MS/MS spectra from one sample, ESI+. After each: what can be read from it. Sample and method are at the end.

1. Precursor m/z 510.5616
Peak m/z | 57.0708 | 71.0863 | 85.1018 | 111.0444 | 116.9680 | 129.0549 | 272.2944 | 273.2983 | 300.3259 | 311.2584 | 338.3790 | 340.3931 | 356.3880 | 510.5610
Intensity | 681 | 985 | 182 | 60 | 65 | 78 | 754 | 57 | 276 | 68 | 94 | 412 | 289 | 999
label | C4H9+ | C5H11+ | C6H13+ | - | - | - | - | - | - | - | C23H48N+ | - | - | precursor
Identity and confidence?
The ion is C34H72NO+. (p = 0.97). RT = 19.1 min

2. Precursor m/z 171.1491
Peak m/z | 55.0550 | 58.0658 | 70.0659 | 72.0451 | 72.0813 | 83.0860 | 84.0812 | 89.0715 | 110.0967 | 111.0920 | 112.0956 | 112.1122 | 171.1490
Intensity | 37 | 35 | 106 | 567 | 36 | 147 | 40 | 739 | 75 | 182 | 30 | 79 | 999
label | C4H7+ | C3H8N+ | C4H8N+ | C3H6NO+ | C4H10N+ | C6H11+ | C5H10N+ | C3H9N2O+ | C7H12N+ | C6H11N2+ | - | C7H14N+ | precursor
Identity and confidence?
Ion C9H19N2O+, likely [M+H]+ of C9H18N2O; structure open. (p = 0.92). RT = 19.0 min.
Ranked candidates for C9H18N2O [M+H]+: 28% 3-Cyclohexyl-1,1-dimethylurea, CN(C)C(=O)NC1CCCCC1; 72% other

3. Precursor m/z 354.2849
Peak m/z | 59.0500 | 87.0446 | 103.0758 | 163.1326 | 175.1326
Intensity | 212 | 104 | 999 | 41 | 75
label | C3H7O+ | C4H7O2+ | C5H11O2+ | C8H19O3+ | C9H19O3+
Which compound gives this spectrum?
Ion C17H40NO6+, likely [M+NH4]+ of C17H36O6; structure open. Class: Organooxygen compounds. (p = 0.95). RT = 19.0 min.
Ranked candidates for C17H36O6 [M+NH4]+: 42% CCCCOCCOCCOCOCCOCCOCCCC; 58% other

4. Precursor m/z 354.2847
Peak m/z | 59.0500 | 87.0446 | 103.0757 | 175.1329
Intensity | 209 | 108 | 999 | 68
label | C3H7O+ | C4H7O2+ | C5H11O2+ | C9H19O3+
Annotation?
Ion C17H40NO6+, likely [M+NH4]+ of C17H36O6; structure open. Class: Organooxygen compounds. (p = 0.95). RT = 18.9 min.
Ranked candidates for C17H36O6 [M+NH4]+: 42% CCCCOCCOCCOCOCCOCCOCCCC; 58% other

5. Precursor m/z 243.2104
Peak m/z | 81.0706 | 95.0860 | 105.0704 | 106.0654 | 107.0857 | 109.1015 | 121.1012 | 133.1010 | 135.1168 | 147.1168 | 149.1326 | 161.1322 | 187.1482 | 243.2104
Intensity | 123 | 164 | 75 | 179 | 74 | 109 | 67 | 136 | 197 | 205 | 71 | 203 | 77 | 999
label | C6H9+ | C7H11+ | C8H9+ | - | C8H11+ | C8H13+ | C9H13+ | C10H13+ | C10H15+ | C11H15+ | C11H17+ | C12H17+ | C14H19+ | precursor
What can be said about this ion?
The ion is C18H27+. (p = 1.00). RT = 18.9 min

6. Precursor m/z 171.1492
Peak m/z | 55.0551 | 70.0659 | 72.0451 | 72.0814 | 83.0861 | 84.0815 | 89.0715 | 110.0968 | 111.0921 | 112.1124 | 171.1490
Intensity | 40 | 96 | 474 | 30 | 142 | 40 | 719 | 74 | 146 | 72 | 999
label | C4H7+ | C4H8N+ | C3H6NO+ | C4H10N+ | C6H11+ | C5H10N+ | C3H9N2O+ | C7H12N+ | C6H11N2+ | C7H14N+ | precursor
What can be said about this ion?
Ion C9H19N2O+, likely [M+H]+ of C9H18N2O; structure open. (p = 0.92). RT = 19.2 min.
Ranked candidates for C9H18N2O [M+H]+: 28% 3-Cyclohexyl-1,1-dimethylurea, CN(C)C(=O)NC1CCCCC1; 72% other

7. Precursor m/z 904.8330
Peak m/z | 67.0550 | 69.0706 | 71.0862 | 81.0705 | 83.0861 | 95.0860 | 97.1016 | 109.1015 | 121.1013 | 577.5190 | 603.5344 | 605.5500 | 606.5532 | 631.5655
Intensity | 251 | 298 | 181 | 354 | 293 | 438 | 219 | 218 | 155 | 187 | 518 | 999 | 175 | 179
label | C5H7+ | C5H9+ | C5H11+ | C6H9+ | C6H11+ | C7H11+ | C7H13+ | C8H13+ | C9H13+ | C37H69O4+ | - | - | - | -
Which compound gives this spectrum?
Lipid: TG 54:2 (C57H106O6, [M+NH4]+). RT = 19.1 min

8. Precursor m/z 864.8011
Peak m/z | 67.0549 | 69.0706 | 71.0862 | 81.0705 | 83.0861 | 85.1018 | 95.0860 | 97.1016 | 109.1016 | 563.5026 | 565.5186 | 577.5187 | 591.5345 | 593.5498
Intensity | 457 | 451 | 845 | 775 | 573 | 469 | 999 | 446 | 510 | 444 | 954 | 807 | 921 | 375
label | C5H7+ | C5H9+ | C5H11+ | C6H9+ | C6H11+ | C6H13+ | C7H11+ | C7H13+ | C8H13+ | - | - | - | - | -
Annotation?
Level 3: TG 51:1 | C54H102O6 | [M+NH4]+. Only the total of carbons and double bonds is known. RT = 19.1 min

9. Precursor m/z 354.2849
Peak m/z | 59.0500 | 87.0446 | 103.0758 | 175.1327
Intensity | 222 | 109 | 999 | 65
label | C3H7O+ | C4H7O2+ | C5H11O2+ | C9H19O3+
What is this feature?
Ion C17H40NO6+, likely [M+NH4]+ of C17H36O6; structure open. Class: Organooxygen compounds. (p = 0.95). RT = 19.2 min.
Ranked candidates for C17H36O6 [M+NH4]+: 42% CCCCOCCOCCOCOCCOCCOCCCC; 58% other

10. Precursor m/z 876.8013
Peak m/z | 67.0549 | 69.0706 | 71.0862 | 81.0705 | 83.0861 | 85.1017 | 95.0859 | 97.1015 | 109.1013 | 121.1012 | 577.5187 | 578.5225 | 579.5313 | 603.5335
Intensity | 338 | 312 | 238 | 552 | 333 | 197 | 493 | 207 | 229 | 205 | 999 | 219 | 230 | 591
label | C5H7+ | C5H9+ | C5H11+ | C6H9+ | C6H11+ | C6H13+ | C7H11+ | C7H13+ | C8H13+ | C9H13+ | - | - | - | -
Which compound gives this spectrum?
[M+NH4]+ of TG 52:2, C55H102O6 (rule-based lipid annotation). RT = 19.1 min

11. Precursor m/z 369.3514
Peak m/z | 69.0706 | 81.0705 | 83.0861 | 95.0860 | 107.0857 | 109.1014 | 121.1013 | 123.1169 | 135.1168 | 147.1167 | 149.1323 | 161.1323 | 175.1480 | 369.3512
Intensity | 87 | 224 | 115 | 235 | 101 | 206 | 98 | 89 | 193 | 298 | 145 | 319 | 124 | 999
label | C5H9+ | C6H9+ | C6H11+ | C7H11+ | C8H11+ | C8H13+ | C9H13+ | C9H15+ | C10H15+ | C11H15+ | C11H17+ | C12H17+ | C13H19+ | precursor
Annotation?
The ion is C27H45+. Class: Steroids and steroid derivatives. May be an in-source fragment. (p = 1.00). RT = 19.0 min

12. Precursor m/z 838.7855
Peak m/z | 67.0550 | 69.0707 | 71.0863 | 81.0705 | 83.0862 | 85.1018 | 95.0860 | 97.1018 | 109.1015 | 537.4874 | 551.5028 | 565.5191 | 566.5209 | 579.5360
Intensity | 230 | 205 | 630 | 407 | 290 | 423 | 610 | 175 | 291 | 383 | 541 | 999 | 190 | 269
label | C5H7+ | C5H9+ | C5H11+ | C6H9+ | C6H11+ | C6H13+ | C7H11+ | C7H13+ | C8H13+ | - | - | C36H69O4+ | - | C37H71O4+
Identity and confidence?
Level 3: TG 49:0 | C52H100O6 | [M+NH4]+. RT = 19.1 min

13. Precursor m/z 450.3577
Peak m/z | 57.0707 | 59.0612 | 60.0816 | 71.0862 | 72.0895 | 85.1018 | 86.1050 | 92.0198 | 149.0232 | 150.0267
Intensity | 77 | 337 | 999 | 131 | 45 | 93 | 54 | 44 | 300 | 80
label | C4H9+ | - | - | C5H11+ | - | C6H13+ | - | - | C8H5O3+ | -
What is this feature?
The ion is C27H48NO4+. This ion alone may not settle the call. (p = 0.93). RT = 19.0 min

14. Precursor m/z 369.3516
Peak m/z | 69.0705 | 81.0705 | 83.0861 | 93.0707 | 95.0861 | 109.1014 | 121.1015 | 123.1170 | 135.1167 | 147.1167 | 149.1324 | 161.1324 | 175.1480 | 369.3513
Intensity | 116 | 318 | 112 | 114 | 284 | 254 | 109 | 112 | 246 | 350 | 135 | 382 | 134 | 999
label | C5H9+ | C6H9+ | C6H11+ | C7H9+ | C7H11+ | C8H13+ | C9H13+ | C9H15+ | C10H15+ | C11H15+ | C11H17+ | C12H17+ | C13H19+ | precursor
What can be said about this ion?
The ion is C27H45+. Class: Steroids and steroid derivatives. May be an in-source fragment. (p = 1.00). RT = 19.2 min

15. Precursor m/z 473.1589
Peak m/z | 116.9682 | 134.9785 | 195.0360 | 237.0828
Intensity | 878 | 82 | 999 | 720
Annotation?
Unknown. RT = 19.0 min

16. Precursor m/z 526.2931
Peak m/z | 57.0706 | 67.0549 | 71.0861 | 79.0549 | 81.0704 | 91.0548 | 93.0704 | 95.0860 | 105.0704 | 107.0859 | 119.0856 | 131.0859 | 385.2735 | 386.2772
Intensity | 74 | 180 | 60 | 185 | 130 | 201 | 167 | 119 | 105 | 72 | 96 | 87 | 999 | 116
label | C4H9+ | C5H7+ | C5H11+ | C6H7+ | C6H9+ | C7H7+ | C7H9+ | C7H11+ | C8H9+ | C8H11+ | C9H11+ | C10H11+ | - | -
Best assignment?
[M+H]+ of LPE 22:6, C27H44NO7P (rule-based lipid annotation). RT = 19.0 min

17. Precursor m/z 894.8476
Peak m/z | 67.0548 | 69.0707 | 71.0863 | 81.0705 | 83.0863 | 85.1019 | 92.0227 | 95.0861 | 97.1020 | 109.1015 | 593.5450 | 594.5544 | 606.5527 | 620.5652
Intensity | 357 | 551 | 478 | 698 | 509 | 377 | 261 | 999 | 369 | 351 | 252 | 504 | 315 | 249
label | C5H7+ | C5H9+ | C5H11+ | C6H9+ | C6H11+ | C6H13+ | - | C7H11+ | C7H13+ | C8H13+ | - | - | - | -
Best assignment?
Tentative composition C56H112NO6+. RT = 19.3 min

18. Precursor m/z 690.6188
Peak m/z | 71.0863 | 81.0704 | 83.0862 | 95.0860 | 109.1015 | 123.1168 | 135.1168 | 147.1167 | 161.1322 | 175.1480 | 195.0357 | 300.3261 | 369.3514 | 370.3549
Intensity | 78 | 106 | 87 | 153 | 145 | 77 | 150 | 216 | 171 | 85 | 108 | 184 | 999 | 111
label | C5H11+ | C6H9+ | C6H11+ | C7H11+ | C8H13+ | C9H15+ | C10H15+ | C11H15+ | C12H17+ | C13H19+ | - | C19H42NO+ | - | -
Identity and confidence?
Level 3: CE 20:4 | C47H76O2 | [M+NH4]+. The chain is known only by its carbons and double bonds. RT = 19.0 min

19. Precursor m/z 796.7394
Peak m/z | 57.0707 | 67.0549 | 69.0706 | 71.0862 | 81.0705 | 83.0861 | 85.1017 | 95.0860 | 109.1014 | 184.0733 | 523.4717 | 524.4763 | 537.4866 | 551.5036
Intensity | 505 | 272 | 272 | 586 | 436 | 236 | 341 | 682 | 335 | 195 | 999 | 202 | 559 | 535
label | C4H9+ | C5H7+ | C5H9+ | C5H11+ | C6H9+ | C6H11+ | C6H13+ | C7H11+ | C8H13+ | - | - | - | - | C35H67O4+
Best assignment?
triacylglycerol; TG 46:0; C49H94O6; [M+NH4]+. RT = 19.0 min

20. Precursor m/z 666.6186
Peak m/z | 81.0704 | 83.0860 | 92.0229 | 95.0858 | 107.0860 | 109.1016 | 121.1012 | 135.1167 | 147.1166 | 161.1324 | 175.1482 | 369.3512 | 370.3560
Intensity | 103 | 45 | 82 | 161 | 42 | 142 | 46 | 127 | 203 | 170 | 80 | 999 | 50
label | C6H9+ | C6H11+ | - | C7H11+ | C8H11+ | C8H13+ | C9H13+ | C10H15+ | C11H15+ | C12H17+ | C13H19+ | - | -
Best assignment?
CE 18:2, C45H76O2, [M+NH4]+; cholesteryl ester by its class-specific fragments. RT = 19.2 min

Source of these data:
Organism: Homo sapiens
Instrument: Q-Exactive MS
Study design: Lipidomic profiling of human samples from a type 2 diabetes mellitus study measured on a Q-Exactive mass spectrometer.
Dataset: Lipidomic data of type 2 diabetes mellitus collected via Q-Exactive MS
